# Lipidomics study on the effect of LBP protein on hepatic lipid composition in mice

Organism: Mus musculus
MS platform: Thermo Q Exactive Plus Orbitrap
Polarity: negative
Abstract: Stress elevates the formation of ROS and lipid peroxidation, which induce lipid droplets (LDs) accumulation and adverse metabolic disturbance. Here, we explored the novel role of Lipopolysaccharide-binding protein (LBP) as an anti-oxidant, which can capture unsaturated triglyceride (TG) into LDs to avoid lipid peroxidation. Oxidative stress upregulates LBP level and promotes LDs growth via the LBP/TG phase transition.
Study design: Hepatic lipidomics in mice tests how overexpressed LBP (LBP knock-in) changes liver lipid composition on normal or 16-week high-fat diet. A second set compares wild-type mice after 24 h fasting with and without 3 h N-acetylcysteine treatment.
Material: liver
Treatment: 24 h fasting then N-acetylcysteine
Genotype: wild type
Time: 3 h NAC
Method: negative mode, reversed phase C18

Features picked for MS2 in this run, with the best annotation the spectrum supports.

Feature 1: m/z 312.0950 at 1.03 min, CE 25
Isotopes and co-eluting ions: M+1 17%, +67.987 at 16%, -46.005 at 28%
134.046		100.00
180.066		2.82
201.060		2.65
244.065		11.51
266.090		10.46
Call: Ion formula C11H14N5O6-; adduct and structure open. Confidence 1.00.

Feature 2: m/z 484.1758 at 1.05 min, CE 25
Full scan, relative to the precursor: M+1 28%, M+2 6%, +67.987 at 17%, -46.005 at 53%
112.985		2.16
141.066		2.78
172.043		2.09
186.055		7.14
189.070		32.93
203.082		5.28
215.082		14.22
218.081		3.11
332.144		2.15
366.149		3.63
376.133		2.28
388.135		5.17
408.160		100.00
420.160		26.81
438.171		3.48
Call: Ion formula C21H30N3O8S-; adduct and structure open. Confidence 0.98.

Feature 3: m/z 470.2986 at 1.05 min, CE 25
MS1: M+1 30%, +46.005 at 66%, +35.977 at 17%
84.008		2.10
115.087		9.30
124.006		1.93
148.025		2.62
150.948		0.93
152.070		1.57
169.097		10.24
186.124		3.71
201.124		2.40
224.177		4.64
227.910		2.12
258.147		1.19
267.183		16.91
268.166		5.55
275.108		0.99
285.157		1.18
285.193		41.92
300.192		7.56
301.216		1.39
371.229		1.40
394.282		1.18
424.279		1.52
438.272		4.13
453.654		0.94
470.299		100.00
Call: Ion C22H40N5O6-, likely [M-H]- of C22H41N5O6; structure open. Confidence 0.95.

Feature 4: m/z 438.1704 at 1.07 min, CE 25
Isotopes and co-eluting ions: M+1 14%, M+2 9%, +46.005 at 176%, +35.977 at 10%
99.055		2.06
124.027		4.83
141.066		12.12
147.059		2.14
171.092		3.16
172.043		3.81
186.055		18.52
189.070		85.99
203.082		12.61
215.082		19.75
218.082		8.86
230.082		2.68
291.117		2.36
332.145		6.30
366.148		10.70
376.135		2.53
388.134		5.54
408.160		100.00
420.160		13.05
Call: Ion C20H28N3O6S-, likely [M-H]- of C20H29N3O6S; structure open. This ion alone may not settle the call. Confidence 0.91.

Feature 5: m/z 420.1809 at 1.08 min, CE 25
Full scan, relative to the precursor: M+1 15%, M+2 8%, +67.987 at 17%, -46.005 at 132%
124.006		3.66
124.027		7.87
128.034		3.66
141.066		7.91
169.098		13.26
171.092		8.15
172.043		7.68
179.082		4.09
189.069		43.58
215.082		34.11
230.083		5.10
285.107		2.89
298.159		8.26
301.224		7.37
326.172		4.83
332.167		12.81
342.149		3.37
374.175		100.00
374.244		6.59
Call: Unknown.

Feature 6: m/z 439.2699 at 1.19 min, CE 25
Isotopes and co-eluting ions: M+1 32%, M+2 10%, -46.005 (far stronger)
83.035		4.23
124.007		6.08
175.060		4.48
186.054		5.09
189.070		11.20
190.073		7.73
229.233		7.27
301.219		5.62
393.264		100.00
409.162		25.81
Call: Ion formula C24H39O7-; adduct and structure open. Confidence 0.99.

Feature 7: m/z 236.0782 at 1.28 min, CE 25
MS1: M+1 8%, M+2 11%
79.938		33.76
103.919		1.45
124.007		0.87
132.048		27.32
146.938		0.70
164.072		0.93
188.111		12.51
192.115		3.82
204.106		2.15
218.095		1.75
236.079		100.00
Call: No confident match or formula.

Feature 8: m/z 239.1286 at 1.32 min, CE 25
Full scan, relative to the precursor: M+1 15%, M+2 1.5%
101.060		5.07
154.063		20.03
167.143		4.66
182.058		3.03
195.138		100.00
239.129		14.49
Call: Ion C13H19O4-, likely [M-H]- of C13H20O4; structure open. Confidence 0.99.
Structure candidates for C13H20O4 [M-H]-, most likely first: CC(C)CC(=O)C1=C(O)C(CC(C)C)OC1=O (0.07); CC(C)(C)C(=O)C1(O)OC(=O)C=C1C(C)(C)C (in silico) (0.07); something else (0.86)

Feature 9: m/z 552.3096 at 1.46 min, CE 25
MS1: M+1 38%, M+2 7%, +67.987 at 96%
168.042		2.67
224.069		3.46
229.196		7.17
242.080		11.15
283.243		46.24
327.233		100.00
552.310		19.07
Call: Ion formula C29H47NO7P-; adduct and structure open. Class: Glycerophospholipids. Confidence 0.97.

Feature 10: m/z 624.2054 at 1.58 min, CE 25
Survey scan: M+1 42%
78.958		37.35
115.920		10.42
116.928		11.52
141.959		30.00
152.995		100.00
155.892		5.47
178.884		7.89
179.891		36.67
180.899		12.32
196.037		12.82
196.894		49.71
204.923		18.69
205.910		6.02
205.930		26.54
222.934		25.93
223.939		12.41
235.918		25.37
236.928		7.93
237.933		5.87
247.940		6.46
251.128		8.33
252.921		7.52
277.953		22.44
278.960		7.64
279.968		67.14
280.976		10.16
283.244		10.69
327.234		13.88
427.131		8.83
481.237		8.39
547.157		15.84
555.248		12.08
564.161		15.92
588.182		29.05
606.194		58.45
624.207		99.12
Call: No annotation.

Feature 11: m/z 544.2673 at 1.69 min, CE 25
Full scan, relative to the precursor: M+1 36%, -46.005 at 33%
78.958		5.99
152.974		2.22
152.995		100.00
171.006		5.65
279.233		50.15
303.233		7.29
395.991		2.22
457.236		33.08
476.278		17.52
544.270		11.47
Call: Ion formula C26H43NO9P-; adduct and structure open. Confidence 0.99.

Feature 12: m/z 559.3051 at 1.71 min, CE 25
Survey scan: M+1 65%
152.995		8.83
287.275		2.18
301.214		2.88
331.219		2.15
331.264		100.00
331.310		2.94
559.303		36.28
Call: Level 3: LPG 22:4 | C28H49O9P | [M-H]-.

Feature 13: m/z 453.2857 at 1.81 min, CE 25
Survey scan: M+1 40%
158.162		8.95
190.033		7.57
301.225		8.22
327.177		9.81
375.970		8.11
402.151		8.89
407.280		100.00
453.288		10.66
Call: Ion formula C25H41O7-; adduct and structure open. Confidence 0.99.

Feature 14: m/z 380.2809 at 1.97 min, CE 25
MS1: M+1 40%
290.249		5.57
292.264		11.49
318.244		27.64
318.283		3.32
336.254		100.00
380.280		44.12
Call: Ion C22H38NO4-, likely [M-H]- of C22H39NO4; structure open. Confidence 0.99.

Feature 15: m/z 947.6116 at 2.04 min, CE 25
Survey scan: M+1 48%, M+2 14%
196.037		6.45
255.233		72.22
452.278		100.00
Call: Not annotated.

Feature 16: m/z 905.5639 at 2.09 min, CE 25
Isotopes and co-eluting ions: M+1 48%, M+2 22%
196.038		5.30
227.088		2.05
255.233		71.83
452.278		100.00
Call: Ion formula C42H87N2O14P2-; adduct and structure open. Class: Glycerophospholipids. Confidence 0.95.

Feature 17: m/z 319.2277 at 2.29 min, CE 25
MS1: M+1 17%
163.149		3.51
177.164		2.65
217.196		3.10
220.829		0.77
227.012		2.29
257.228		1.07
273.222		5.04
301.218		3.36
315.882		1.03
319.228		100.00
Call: Ion formula C20H31O3-; adduct and structure open. Confidence 1.00.

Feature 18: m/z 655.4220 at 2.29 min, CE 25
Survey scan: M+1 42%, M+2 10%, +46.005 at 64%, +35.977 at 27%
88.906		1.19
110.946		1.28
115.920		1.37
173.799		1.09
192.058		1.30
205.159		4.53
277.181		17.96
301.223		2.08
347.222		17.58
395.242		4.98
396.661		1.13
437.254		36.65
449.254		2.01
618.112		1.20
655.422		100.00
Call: Ion formula C39H59O8-; adduct and structure open. Confidence 1.00.
